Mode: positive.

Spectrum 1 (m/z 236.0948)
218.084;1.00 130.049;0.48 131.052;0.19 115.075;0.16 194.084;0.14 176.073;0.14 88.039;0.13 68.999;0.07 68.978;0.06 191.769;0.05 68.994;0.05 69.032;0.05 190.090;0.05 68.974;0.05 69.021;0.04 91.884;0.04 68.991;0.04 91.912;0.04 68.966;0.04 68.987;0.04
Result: C9H18NO4S+; most likely C9H17NO4S as [M+H]+. No structure assigned. Estimated probability 0.80. It comes off at 249 s.
Chance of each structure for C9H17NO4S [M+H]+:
- N-acetyl-S-(3-hydroxypropyl-1-methyl)-cysteine, CC(=O)NC(CSCCCCO)C(=O)O, p=0.06
- 2-acetamido-3-(4-hydroxybutan-2-ylsulfanyl)propanoic acid, CC(=O)NC(CSC(C)CCO)C(=O)O, p=0.04
- S-(d-carboxybutyl)-homocysteine, NC(CCSCCCCC(=O)O)C(=O)O, p=0.03
- not listed, p=0.87
Annotated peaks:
- 218.084 C9H16NO3S+ loss of H2O
- 194.084 C7H16NO3S+ loss of C2H2O
- 190.090 C8H16NO2S+ loss of CH2O2
- 176.073 C7H14NO2S+ loss of C2H4O2
- 130.049 C5H8NO3+ loss of C4H10OS
- 115.075 C6H11O2+ loss of C3H7NO2S
- 88.039 C3H6NO2+ loss of C6H12O2S

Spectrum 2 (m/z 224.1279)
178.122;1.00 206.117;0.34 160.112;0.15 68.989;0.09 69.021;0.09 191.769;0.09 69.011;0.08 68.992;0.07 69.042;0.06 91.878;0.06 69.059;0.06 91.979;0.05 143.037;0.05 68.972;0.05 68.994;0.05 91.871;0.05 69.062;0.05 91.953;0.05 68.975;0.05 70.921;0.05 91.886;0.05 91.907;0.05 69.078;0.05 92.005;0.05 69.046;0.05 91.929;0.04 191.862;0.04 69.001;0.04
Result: Composition C12H18NO3+; not identified further. Estimated probability 0.99. It comes off at 207 s.
Annotated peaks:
- 206.117 C12H16NO2+ loss of H2O
- 178.122 C11H16NO+ loss of CH2O2
- 160.112 C11H14N+ loss of CH2O2 + H2O

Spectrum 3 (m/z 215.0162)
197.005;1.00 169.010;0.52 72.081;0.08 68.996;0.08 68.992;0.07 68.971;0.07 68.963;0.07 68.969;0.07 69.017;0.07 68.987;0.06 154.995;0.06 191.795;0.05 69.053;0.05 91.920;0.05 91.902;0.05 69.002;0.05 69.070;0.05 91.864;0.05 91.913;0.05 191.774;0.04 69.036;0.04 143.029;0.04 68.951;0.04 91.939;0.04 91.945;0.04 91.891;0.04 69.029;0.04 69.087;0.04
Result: C6H8NaO7+; most likely C6H8O7 as [M+Na]+. No structure assigned. Estimated probability 0.97. It comes off at 64 s.
Annotated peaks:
- 197.005 C6H6NaO6+ loss of H2O
- 169.010 C5H6NaO5+ loss of CH2O2
- 154.995 C4H4NaO5+ loss of C2H4O2

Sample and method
Organism: Homo sapiens
Instrument: LTQ Orbitrap
Sample metadata: treatment: blueberry (Vaccinium corymbosum) supplement; method: positive ionization, DDA, LTQ Orbitrap; material: urine; time: 24 h
Project: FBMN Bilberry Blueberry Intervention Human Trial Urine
